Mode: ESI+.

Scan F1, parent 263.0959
84.045 : 1% "C4H6NO+", 88.040 : 2%, 100.076 : 1% "C5H10NO+", 115.022 : 5% "C5H7OS+", 147.079 : 1% "C8H9N3+•", 149.082 : 3% "C7H9N4+", 199.098 : 2% "C11H11N4+ loss of CH4OS", 200.106 : 1% "C11H12N4+•", 222.070 : 1% "C10H12N3OS+ loss of C2H3N", 232.078 : 8% "C11H12N4S+•", 233.086 : 2% "C11H13N4S+ loss of CH2O", 245.085 : 2% "C12H13N4S+ loss of H2O", 263.096 : 100% "C12H15N4OS+ (precursor)".
What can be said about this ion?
C12H14N4OS, seen as [M+H]+; assigned to Thiochrome, CC1=C(CCO)SC2=Nc3nc(C)ncc3CN21. Likely class: Diazines. CE 27.5.
Possible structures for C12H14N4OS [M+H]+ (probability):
- 0.94 Thiochrome, CC1=C(CCO)SC2=Nc3nc(C)ncc3CN21
- 0.06 other

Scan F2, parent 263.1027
56.050 : 3%, 56.966 : 16%, 70.030 : 12% "C3H4NO+", 70.066 : 10%, 72.082 : 3%, 74.976 : 6%, 76.051 : 9%, 84.045 : 8%, 84.081 : 12%, 86.097 : 13%, 91.055 : 79% "C7H7+", 103.055 : 21% "C8H7+", 107.049 : 11% "C7H7O+", 110.071 : 3%, 117.037 : 4%, 120.081 : 16% "C8H10N+", 129.102 : 4%, 131.049 : 17% "C9H7O+", 132.981 : 3%, 144.081 : 3% "C10H10N+", 147.092 : 8% "C9H11N2+", 150.991 : 14%, 154.065 : 3% "C11H8N+", 157.065 : 16% "C11H9O+", 161.049 : 12%, 169.001 : 3%, 172.075 : 26% "C11H10NO+ loss of C2H5NO3", 175.087 : 66% "C10H11N2O+ loss of C3H4O3", 179.059 : 4%, 182.060 : 26% "C12H8NO+ loss of CH7NO3", 189.103 : 3% "C11H13N2O+ loss of C2H2O3", 200.071 : 100% "C12H10NO2+ loss of CH5NO2", 221.060 : 3%, 221.092 : 22% "C11H13N2O3+ loss of C2H2O", 228.066 : 3% "C13H10NO3+ loss of H2O + NH3", 246.075 : 22%.
What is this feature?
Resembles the [M+H-H2O]+ spectrum of Aspartame (COC(=O)C(Cc1ccccc1)N=C(O)C(N)CC(=O)O, m/z 277.1183); the precursor differs by -CH2. Ion formula C13H15N2O4+. The formula is firmer than the structure. CE 27.5.

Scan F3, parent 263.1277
69.034 : 2%, 70.066 : 8%, 95.050 : 4% "C6H7O+", 95.086 : 6% "C7H11+", 97.065 : 7% "C6H9O+", 116.071 : 2%, 119.086 : 5% "C9H11+", 120.082 : 2%, 121.065 : 2%, 123.081 : 100% "C8H11O+", 147.081 : 2%, 157.101 : 2%, 159.081 : 4% "C11H11O+", 159.116 : 4%, 161.096 : 2%, 165.091 : 64% "C10H13O2+ loss of C5H6O2", 173.096 : 2%, 175.112 : 5% "C12H15O+ loss of C3H4O3", 199.112 : 7% "C14H15O+ loss of CH2O2 + H2O", 203.107 : 2%, 205.086 : 6% "C12H13O3+ loss of C3H6O", 217.122 : 2%, 227.106 : 2%, 233.117 : 6% "C14H17O3+ loss of CH2O", 245.117 : 4%, 263.127 : 9% "C15H19O4+ (precursor)".
What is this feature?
Composition C15H19O4+; not identified further. CE 27.5.

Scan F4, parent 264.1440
85.029 : 4% "C4H5O2+", 86.097 : 30% "C5H12N+", 87.032 : 9%, 88.040 : 5% "C3H6NO2+", 98.097 : 7% "C6H12N+", 99.045 : 5% "C5H7O2+", 108.045 : 4%, 115.039 : 2%, 126.055 : 3% "C6H8NO2+", 128.107 : 5% "C7H14NO+", 131.058 : 19%, 132.102 : 6% "C6H14NO2+", 136.040 : 4%, 144.065 : 3% "C6H10NO3+", 154.050 : 6%, 164.107 : 4% "C10H14NO+", 172.060 : 3%, 182.117 : 29% "C10H16NO2+ loss of CH6O4", 190.071 : 5% "C7H12NO5+ loss of C4H10O", 200.128 : 100% "C10H18NO3+ loss of CH2O2 + H2O", 210.113 : 5% "C11H16NO3+ loss of 3 H2O", 218.138 : 17% "C10H20NO4+ loss of CH2O2", 228.123 : 53% "C11H18NO4+ loss of 2 H2O", 246.133 : 66% "C11H20NO5+ loss of H2O", 264.145 : 6% "C11H22NO6+ (precursor)".
Which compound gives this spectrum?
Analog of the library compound (CC(C)CC(NC(C=O)C(O)C(O)C(O)CO)C(=O)O); mass difference -30.0106, -CH2O. Ion C11H22NO6+, neutral C11H21NO6. The link is tentative. CE 27.5.

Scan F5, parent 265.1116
81.046 : 6% "C4H5N2+", 122.072 : 100% "C6H8N3+", 144.048 : 26% "C6H10NOS+".
What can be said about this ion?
Composition C12H17N4OS+; not identified further. Likely class: Diazines. CE 27.5.

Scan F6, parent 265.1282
57.034 : 5% "C3H5O+", 57.071 : 3%, 61.029 : 11% "C2H5O2+", 67.055 : 3%, 69.034 : 22% "C4H5O+", 70.066 : 5%, 71.050 : 3%, 73.029 : 5% "C3H5O2+", 81.034 : 6% "C5H5O+", 85.029 : 100% "C4H5O2+", 85.065 : 10% "C5H9O+", 86.097 : 3%, 87.045 : 3%, 91.040 : 5% "C3H7O3+", 95.050 : 3%, 97.029 : 22% "C5H5O2+", 99.044 : 7% "C5H7O2+", 103.076 : 2%, 109.029 : 10% "C6H5O2+", 109.065 : 3%, 122.072 : 9%, 127.039 : 20% "C6H7O3+", 144.048 : 3%, 145.050 : 20% "C6H9O4+", 163.060 : 3%.
Which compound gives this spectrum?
C11H21O7+; most likely C11H20O7 as [M+H]+. No structure assigned. CE 27.5.

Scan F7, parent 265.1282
55.019 : 2%, 57.034 : 4% "C3H5O+", 57.071 : 3%, 59.050 : 3%, 61.029 : 9% "C2H5O2+", 67.055 : 2%, 69.034 : 20% "C4H5O+", 71.050 : 3%, 73.029 : 6% "C3H5O2+", 81.034 : 5% "C5H5O+", 85.029 : 100% "C4H5O2+", 85.066 : 10% "C5H9O+", 87.045 : 3%, 91.040 : 4% "C3H7O3+", 97.029 : 19% "C5H5O2+", 97.065 : 3%, 99.045 : 4% "C5H7O2+", 103.076 : 4%, 109.029 : 9% "C6H5O2+", 122.072 : 6%, 127.039 : 24% "C6H7O3+", 145.050 : 21% "C6H9O4+".
What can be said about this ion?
C11H21O7+; most likely C11H20O7 as [M+H]+. No structure assigned. CE 27.5.

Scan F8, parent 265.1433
69.034 : 31% "C4H5O+", 93.070 : 34% "C7H9+", 95.050 : 42% "C6H7O+", 95.086 : 20% "C7H11+", 105.070 : 48% "C8H9+", 107.086 : 21% "C8H11+", 109.065 : 25% "C7H9O+", 111.044 : 26% "C6H7O2+", 113.060 : 21% "C6H9O2+", 119.086 : 70% "C9H11+", 121.029 : 21% "C7H5O2+", 121.065 : 43% "C8H9O+", 123.081 : 23% "C8H11O+", 131.086 : 38% "C10H11+", 135.081 : 77% "C9H11O+", 145.101 : 38% "C11H13+", 147.081 : 40% "C10H11O+", 147.117 : 22% "C11H15+", 157.102 : 24% "C12H13+", 159.080 : 42% "C11H11O+", 159.117 : 45% "C12H15+", 161.096 : 48% "C11H13O+", 165.091 : 40% "C10H13O2+", 172.088 : 20% "C12H12O+•", 173.096 : 23% "C12H13O+ loss of C3H8O3", 175.075 : 86% "C11H11O2+ loss of C4H10O2", 175.112 : 44% "C12H15O+ loss of C3H6O3", 187.111 : 39% "C13H15O+ loss of C2H6O3", 189.127 : 23% "C13H17O+ loss of C2H4O3", 201.128 : 46% "C14H17O+ loss of CH2O2 + H2O", 203.106 : 42% "C13H15O2+ loss of C2H6O2", 211.112 : 28% "C15H15O+ loss of 3 H2O", 217.121 : 26%, 229.123 : 30% "C15H17O2+ loss of 2 H2O", 247.133 : 67% "C15H19O3+ loss of H2O", 265.143 : 100% "C15H21O4+ (precursor)".
What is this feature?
Composition C15H21O4+; not identified further. CE 27.5.

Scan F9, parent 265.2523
55.019 : 3%, 55.055 : 33% "C4H7+", 57.071 : 18% "C4H9+", 67.055 : 42% "C5H7+", 69.071 : 52% "C5H9+", 71.086 : 14% "C5H11+", 74.062 : 2%, 79.055 : 17% "C6H7+", 81.071 : 63% "C6H9+", 83.086 : 38% "C6H11+", 85.102 : 4% "C6H13+", 93.070 : 19% "C7H9+", 95.086 : 73% "C7H11+", 97.065 : 11% "C6H9O+", 97.102 : 42% "C7H13+", 107.086 : 25% "C8H11+", 107.108 : 3%, 109.102 : 33% "C8H13+", 111.081 : 5% "C7H11O+", 111.117 : 10% "C8H15+", 121.102 : 48% "C9H13+", 123.081 : 3% "C8H11O+", 123.117 : 17% "C9H15+", 135.117 : 39% "C10H15+", 137.132 : 4% "C10H17+", 139.111 : 4% "C9H15O+", 141.091 : 3%, 145.101 : 3%, 149.133 : 14% "C11H17+", 165.163 : 4%, 167.929 : 3%, 223.199 : 3%, 247.241 : 28%, 265.252 : 100% "C18H33O+ (precursor)".
Which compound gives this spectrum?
C18H33O+; most likely C18H34O2 as [M+H-H2O]+. No structure assigned. Likely class: Fatty Acyls. CE 27.5.

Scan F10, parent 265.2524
55.055 : 32% "C4H7+", 57.071 : 19% "C4H9+", 67.055 : 34% "C5H7+", 69.071 : 46% "C5H9+", 71.086 : 12% "C5H11+", 75.918 : 2%, 79.055 : 14% "C6H7+", 81.071 : 50% "C6H9+", 83.086 : 43% "C6H11+", 85.102 : 3% "C6H13+", 93.070 : 21% "C7H9+", 95.086 : 42% "C7H11+", 97.065 : 13% "C6H9O+", 97.102 : 32% "C7H13+", 107.086 : 20% "C8H11+", 109.102 : 29% "C8H13+", 111.081 : 11% "C7H11O+", 111.117 : 6% "C8H15+", 121.101 : 49% "C9H13+", 123.117 : 10% "C9H15+", 135.117 : 35% "C10H15+", 137.132 : 3% "C10H17+", 149.133 : 7% "C11H17+", 152.031 : 2%, 165.165 : 4% "C12H21+", 205.192 : 4%, 247.242 : 35% "C18H31+ loss of H2O", 265.252 : 100% "C18H33O+ (precursor)".
Best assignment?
C18H33O+; most likely C18H34O2 as [M+H-H2O]+. No structure assigned. Likely class: Fatty Acyls. CE 27.5.

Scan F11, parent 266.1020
60.045 : 6% "C2H6NO+", 88.040 : 45% "C3H6NO2+", 91.055 : 65% "C7H7+", 102.055 : 100% "C4H8NO2+", 148.060 : 51% "C5H10NO4+", 206.082 : 2%, 220.097 : 6% "C12H14NO3+ loss of CH2O2", 234.077 : 2%, 248.091 : 3%, 266.101 : 2% "C13H16NO5+ (precursor)".
Best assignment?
C13H16NO5+; most likely C13H15NO5 as [M+H]+. No structure assigned. Likely class: Carboxylic acids and derivatives. CE 27.5.

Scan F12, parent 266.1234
69.034 : 5% "C4H5O+", 81.034 : 2%, 85.029 : 5% "C4H5O2+", 86.061 : 13% "C4H8NO+", 87.045 : 21% "C4H7O2+", 97.029 : 11% "C5H5O2+", 98.061 : 28% "C5H8NO+", 104.071 : 7% "C4H10NO2+", 104.107 : 17% "C5H14NO+", 116.071 : 14% "C5H10NO2+", 127.039 : 7% "C6H7O3+", 128.071 : 8% "C6H10NO2+", 134.033 : 11%, 144.065 : 4% "C6H10NO3+", 164.070 : 2%, 182.081 : 16% "C9H12NO3+ loss of CH8O4", 194.081 : 7% "C10H12NO3+ loss of H8O4", 230.102 : 24% "C10H16NO5+ loss of 2 H2O", 248.113 : 100% "C10H18NO6+ loss of H2O", 266.124 : 23% "C10H20NO7+ (precursor)".
Best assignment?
Composition C10H20NO7+; not identified further. Likely class: Carboxylic acids and derivatives. CE 27.5.

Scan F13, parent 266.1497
55.055 : 3%, 81.071 : 2%, 83.086 : 4% "C6H11+", 93.070 : 4%, 94.041 : 12% "C4H4N3+", 95.049 : 2%, 96.056 : 2%, 112.051 : 3%, 138.066 : 12% "C6H8N3O+", 140.046 : 9% "C5H6N3O2+", 146.072 : 2%, 150.066 : 26% "C7H8N3O+", 160.087 : 3%, 162.066 : 2%, 162.103 : 3%, 174.104 : 6% "C10H12N3+ loss of C3H8O3", 202.134 : 28% "C12H16N3+ loss of CH2O2 + H2O", 212.118 : 7% "C13H14N3+ loss of 3 H2O", 220.144 : 14%, 230.129 : 56% "C13H16N3O+ loss of 2 H2O", 248.139 : 100% "C13H18N3O2+ loss of H2O", 266.150 : 46% "C13H20N3O3+ (precursor)".
Which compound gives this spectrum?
C13H20N3O3+; most likely C13H19N3O3 as [M+H]+. No structure assigned. CE 27.5.
Possible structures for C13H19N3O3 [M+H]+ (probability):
- 0.20 Nc1nccnc1C(=O)CCCCCCCC(=O)O (in silico)
- 0.80 other

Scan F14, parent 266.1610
136.062 : 100% "C5H6N5+", 234.135 : 23% "C11H16N5O+ loss of CH4O", 266.161 : 49% "C12H20N5O2+ (precursor)".
Which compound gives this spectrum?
C12H20N5O2+; most likely C12H19N5O2 as [M+H]+. No structure assigned. Likely class: Imidazopyrimidines. CE 27.5.

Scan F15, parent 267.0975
87.045 : 2%, 94.066 : 2%, 122.061 : 2%, 150.055 : 100% "C8H8NO2+", 267.097 : 5% "C12H15N2O5+ (precursor)".
Best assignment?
C12H15N2O5+; most likely C12H14N2O5 as [M+H]+. No structure assigned. CE 27.5.

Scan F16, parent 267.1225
55.055 : 7% "C4H7+", 57.034 : 19% "C3H5O+", 61.029 : 17% "C2H5O2+", 69.034 : 61% "C4H5O+", 71.050 : 4%, 73.029 : 4%, 81.034 : 8% "C5H5O+", 83.050 : 15% "C5H7O+", 85.029 : 21% "C4H5O2+", 87.045 : 3%, 91.040 : 9% "C3H7O3+", 91.055 : 5% "C7H7+", 93.070 : 50% "C7H9+", 95.050 : 3%, 99.045 : 3%, 105.070 : 9% "C8H9+", 111.045 : 13% "C6H7O2+", 121.065 : 100% "C8H9O+", 129.055 : 11% "C6H9O3+", 147.065 : 9% "C6H11O4+".
Annotation?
Composition C14H19O5+; not identified further. CE 27.5.
Possible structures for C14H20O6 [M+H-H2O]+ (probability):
- 0.06 Cc1ccc(C2OC(CO)C(O)C(C(O)CO)O2)cc1
- 0.06 Cc1ccc(C2OCC(O)C(C(O)C(O)CO)O2)cc1
- 0.88 other

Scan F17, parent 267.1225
55.055 : 3% "C4H7+", 57.034 : 3%, 61.029 : 2%, 69.034 : 10%, 71.050 : 11% "C4H7O+", 83.050 : 16% "C5H7O+", 85.029 : 3% "C4H5O2+", 93.071 : 9% "C7H9+", 101.060 : 4% "C5H9O2+", 107.050 : 100% "C7H7O+", 119.049 : 3% "C8H7O+", 121.065 : 20% "C8H9O+", 129.055 : 2%, 159.080 : 6%, 161.081 : 2%, 267.123 : 39% "C14H19O5+ (precursor)".
Identity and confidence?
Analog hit: Phomopsolid B | CC=C(C)C(=O)OC1C=CC(=O)OC1C=CC(O)C(C)O | [M+H-H2O]+ | delta -12.0000 | -C. That gives C14H19O5+. The scaffold is a hypothesis. CE 27.5.

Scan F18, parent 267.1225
55.055 : 3% "C4H7+", 69.034 : 3%, 71.050 : 10% "C4H7O+", 83.050 : 14% "C5H7O+", 93.070 : 3% "C7H9+", 101.060 : 5% "C5H9O2+", 107.050 : 100% "C7H7O+", 119.049 : 19% "C8H7O+", 121.065 : 6% "C8H9O+", 159.081 : 5%, 267.122 : 41% "C14H19O5+ (precursor)".
What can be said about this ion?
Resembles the [M+H-H2O]+ spectrum of Phomopsolid B (CC=C(C)C(=O)OC1C=CC(=O)OC1C=CC(O)C(C)O, m/z 279.1227); the precursor differs by -C. Ion formula C14H19O5+. The formula is firmer than the structure. CE 27.5.

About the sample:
Study organism: Astragalus membranaceus
Acquired on: Q Exactive
Study: Reference metabolome of Astragalus membranaceus, several tissues, redundant spectra removed
